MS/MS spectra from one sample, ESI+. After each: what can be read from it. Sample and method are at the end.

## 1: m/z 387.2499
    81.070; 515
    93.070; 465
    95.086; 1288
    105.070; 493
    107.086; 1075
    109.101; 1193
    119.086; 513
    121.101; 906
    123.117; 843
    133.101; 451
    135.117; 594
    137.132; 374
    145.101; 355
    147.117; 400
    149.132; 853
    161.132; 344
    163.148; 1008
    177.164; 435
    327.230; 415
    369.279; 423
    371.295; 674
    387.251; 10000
C22H36NaO4+; most likely C22H36O4 as [M+Na]+. No structure assigned. RT = 14.5 min

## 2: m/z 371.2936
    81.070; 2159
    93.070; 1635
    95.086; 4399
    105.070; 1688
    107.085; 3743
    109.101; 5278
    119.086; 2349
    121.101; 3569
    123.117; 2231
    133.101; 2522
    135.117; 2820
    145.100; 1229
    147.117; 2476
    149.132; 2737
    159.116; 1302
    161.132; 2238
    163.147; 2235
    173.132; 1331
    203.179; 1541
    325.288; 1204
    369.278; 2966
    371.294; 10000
Assigned ions: 149.132 C11H17+, 147.117 C11H15+, 119.086 C9H11+, 109.101 C8H13+, 107.085 C8H11+, 95.086 C7H11+. The ion is C25H39O2+. Likely class: Prenol lipids. RT = 14.4 min

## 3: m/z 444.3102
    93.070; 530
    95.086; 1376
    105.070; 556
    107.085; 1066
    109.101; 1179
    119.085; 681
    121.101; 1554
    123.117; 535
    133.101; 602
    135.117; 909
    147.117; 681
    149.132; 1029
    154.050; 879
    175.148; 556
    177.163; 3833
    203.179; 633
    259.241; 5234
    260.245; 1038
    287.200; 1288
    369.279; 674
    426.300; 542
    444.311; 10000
Assigned ions: 259.241 C19H31+, 177.163 C13H21+, 95.086 C7H11+. The ion is C27H42NO4+. RT = 14.5 min

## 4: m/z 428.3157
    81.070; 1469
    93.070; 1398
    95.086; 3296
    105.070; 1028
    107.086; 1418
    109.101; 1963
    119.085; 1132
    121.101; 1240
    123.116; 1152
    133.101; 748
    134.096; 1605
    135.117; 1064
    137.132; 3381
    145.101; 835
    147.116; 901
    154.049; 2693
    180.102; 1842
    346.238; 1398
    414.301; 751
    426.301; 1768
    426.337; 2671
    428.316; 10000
The ion is C27H42NO3+. RT = 14.6 min

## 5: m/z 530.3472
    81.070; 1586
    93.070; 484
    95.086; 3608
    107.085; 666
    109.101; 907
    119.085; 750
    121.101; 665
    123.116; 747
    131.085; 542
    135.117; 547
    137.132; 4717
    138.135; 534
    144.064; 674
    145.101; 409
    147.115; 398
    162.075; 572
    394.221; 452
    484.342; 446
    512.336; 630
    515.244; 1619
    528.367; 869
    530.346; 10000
Main product ions: 95.086 C7H11+, 81.070 C6H9+. The ion is C31H48NO6+. RT = 15.0 min

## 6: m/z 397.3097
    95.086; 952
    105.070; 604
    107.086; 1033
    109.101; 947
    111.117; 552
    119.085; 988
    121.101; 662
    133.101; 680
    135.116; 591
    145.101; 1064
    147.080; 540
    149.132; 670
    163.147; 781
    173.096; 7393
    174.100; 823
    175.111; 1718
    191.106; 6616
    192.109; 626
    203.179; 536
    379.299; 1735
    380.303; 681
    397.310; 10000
The ion is C27H41O2+. RT = 14.4 min

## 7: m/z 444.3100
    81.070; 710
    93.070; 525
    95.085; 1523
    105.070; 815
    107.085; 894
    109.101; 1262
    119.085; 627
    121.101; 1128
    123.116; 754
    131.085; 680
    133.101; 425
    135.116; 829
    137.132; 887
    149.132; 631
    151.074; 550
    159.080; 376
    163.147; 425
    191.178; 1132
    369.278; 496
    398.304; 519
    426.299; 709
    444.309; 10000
The ion is C27H42NO4+. RT = 15.0 min

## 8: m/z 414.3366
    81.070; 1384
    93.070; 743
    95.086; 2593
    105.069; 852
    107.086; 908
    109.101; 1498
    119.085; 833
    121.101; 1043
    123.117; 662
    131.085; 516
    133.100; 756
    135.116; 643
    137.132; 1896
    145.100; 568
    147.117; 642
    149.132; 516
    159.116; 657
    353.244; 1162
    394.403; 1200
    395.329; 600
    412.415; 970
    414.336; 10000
The ion is C27H44NO2+. RT = 14.9 min

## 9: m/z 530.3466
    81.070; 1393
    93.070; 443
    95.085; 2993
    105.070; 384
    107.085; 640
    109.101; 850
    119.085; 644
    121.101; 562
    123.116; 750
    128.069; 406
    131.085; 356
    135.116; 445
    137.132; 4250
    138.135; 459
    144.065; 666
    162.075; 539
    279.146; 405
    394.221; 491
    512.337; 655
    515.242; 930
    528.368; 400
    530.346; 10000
Assigned ions: 144.065 C6H10NO3+, 109.101 C8H13+, 95.085 C7H11+, 81.070 C6H9+. The ion is C31H48NO6+. RT = 15.0 min

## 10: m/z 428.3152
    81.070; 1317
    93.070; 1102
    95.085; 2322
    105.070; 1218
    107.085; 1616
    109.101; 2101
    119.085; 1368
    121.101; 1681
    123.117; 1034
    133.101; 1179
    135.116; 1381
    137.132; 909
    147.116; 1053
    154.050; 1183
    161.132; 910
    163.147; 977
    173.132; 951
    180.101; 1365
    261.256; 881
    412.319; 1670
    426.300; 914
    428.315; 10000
Main product ions: 109.101 C8H13+, 107.085 C8H11+, 95.085 C7H11+. The ion is C27H42NO3+. RT = 14.7 min

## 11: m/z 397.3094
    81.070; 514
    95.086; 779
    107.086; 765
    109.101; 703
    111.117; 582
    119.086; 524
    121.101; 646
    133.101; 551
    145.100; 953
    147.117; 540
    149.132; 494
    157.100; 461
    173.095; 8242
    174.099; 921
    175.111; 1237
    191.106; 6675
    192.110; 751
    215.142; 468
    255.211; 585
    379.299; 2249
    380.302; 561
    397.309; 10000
Assigned ions: 379.299 C27H39O+, 191.106 C12H15O2+, 175.111 C12H15O+, 173.095 C12H13O+. The ion is C27H41O2+. RT = 14.4 min

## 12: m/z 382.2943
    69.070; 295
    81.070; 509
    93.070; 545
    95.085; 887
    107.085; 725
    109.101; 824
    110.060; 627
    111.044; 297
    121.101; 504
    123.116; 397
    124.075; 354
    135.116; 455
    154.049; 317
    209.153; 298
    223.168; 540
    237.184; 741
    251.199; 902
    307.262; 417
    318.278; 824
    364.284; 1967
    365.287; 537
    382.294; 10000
The ion is C22H40NO4+. RT = 14.7 min

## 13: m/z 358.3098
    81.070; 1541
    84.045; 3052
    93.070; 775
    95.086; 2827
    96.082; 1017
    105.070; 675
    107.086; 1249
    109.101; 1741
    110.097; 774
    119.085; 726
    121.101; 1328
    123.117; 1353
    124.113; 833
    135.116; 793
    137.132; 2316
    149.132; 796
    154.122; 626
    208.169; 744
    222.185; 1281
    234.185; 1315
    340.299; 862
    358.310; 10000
Assigned ions: 109.101 C8H13+, 95.086 C7H11+, 84.045 C4H6NO+, 81.070 C6H9+. The ion is C24H40NO+. Likely class: Prenol lipids. RT = 14.4 min

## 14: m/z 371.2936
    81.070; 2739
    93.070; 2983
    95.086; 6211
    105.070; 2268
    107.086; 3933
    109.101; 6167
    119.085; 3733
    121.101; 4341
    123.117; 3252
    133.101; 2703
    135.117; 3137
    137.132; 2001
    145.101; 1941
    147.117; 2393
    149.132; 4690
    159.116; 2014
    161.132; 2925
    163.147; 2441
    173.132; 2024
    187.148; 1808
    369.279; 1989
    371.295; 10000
Peaks explained: 149.132 C11H17+, 109.101 C8H13+, 95.086 C7H11+. The ion is C25H39O2+. RT = 14.5 min

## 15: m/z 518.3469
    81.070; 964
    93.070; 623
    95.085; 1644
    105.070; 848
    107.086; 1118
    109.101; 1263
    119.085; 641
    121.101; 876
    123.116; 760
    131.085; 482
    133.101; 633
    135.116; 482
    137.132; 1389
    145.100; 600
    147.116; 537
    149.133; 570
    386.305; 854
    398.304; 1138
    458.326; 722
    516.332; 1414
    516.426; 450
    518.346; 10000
Fragments: 109.101 C8H13+, 95.085 C7H11+. C30H48NO6+; most likely C30H47NO6 as [M+H]+. No structure assigned. RT = 15.0 min

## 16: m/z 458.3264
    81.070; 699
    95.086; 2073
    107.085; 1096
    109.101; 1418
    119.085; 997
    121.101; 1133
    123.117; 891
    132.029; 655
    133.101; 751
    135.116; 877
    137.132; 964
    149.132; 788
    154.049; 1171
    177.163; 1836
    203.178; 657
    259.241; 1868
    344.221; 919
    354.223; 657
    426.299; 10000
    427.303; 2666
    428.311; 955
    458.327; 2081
Main product ions: 426.299 C27H40NO3+, 259.241 C19H31+, 95.086 C7H11+. The ion is C28H44NO4+. RT = 14.9 min

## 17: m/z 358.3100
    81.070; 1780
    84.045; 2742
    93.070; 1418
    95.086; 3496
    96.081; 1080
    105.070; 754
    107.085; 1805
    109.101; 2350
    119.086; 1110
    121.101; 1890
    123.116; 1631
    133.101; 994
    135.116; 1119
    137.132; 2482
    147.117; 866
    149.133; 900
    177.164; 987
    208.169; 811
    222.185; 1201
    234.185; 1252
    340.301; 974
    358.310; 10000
The ion is C24H40NO+. Likely class: Prenol lipids. RT = 14.3 min

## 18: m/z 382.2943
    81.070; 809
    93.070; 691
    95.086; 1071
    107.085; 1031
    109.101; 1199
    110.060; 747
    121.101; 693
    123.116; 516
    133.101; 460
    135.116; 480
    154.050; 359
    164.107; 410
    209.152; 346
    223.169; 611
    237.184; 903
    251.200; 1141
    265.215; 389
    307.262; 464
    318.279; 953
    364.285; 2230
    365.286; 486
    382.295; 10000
Fragments: 364.285 C22H38NO3+, 318.279 C21H36NO+, 251.200 C16H27O2+, 109.101 C8H13+, 107.085 C8H11+, 95.086 C7H11+. The ion is C22H40NO4+. RT = 14.6 min

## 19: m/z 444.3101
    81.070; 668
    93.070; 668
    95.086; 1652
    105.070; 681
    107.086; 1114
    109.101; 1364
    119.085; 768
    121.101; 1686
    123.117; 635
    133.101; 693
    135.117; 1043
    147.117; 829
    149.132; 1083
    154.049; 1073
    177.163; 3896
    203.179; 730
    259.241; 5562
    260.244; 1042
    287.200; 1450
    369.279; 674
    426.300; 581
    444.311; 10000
The ion is C27H42NO4+. RT = 14.4 min

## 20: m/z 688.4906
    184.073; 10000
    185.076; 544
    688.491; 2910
The ion is C37H71NO8P+. RT = 14.3 min

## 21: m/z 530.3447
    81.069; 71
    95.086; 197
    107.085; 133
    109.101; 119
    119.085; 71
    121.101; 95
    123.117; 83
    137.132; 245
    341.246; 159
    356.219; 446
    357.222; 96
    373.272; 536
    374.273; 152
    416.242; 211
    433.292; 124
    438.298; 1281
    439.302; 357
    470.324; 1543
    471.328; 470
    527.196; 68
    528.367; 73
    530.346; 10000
C29H49NNaO6+; most likely C29H49NO6 as [M+Na]+. No structure assigned. RT = 14.5 min

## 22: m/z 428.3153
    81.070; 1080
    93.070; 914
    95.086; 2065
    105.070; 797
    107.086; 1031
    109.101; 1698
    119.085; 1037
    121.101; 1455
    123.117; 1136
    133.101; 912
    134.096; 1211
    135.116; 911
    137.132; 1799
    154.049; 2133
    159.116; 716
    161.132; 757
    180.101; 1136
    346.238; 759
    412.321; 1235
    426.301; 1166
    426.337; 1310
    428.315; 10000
Fragments: 154.049 C7H8NO3+, 95.086 C7H11+. The ion is C27H42NO3+. RT = 14.6 min

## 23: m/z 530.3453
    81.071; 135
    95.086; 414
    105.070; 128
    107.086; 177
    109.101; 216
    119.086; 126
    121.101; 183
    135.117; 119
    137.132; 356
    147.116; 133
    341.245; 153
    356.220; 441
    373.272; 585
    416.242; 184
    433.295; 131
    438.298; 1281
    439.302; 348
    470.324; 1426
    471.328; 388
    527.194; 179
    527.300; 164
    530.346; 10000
C29H49NNaO6+; most likely C29H49NO6 as [M+Na]+. No structure assigned. RT = 14.4 min

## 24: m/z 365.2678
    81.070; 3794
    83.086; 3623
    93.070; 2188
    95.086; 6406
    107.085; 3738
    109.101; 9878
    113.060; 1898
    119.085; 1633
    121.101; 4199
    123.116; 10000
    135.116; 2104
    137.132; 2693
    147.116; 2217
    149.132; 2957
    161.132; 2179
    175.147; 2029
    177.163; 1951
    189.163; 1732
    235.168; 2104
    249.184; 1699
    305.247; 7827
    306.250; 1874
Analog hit: 1-Naphthalenepentanoic acid, decahydro-2-hydroxy-beta,2,5,5,8a-pentamethyl-, (betaS,1R,2R,8aS)- | CC(CCC1C(C)(O)CCC2C(C)(C)CCCC21C)CC(=O)O | [M+H-H2O]+ | delta +58.0055 | +C2H2O2. Ion formula C22H37O4+. Treat the relationship as a lead only. RT = 14.5 min

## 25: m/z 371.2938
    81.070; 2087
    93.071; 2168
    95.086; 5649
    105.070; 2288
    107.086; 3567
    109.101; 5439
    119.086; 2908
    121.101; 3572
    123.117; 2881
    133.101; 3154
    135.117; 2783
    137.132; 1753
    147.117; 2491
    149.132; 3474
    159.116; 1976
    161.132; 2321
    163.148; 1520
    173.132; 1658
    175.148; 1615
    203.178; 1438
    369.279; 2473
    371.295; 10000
The ion is C25H39O2+. Likely class: Prenol lipids. RT = 14.4 min

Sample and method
Organism or sample type: Tethya (sponge)
This injection: method: C18 reversed phase, positive ESI, Bruker ImpactII Qq-TOF; setting: Solomon Islands; extract: dichloromethane-methanol (1:1); material: frozen sponge tissue
Title: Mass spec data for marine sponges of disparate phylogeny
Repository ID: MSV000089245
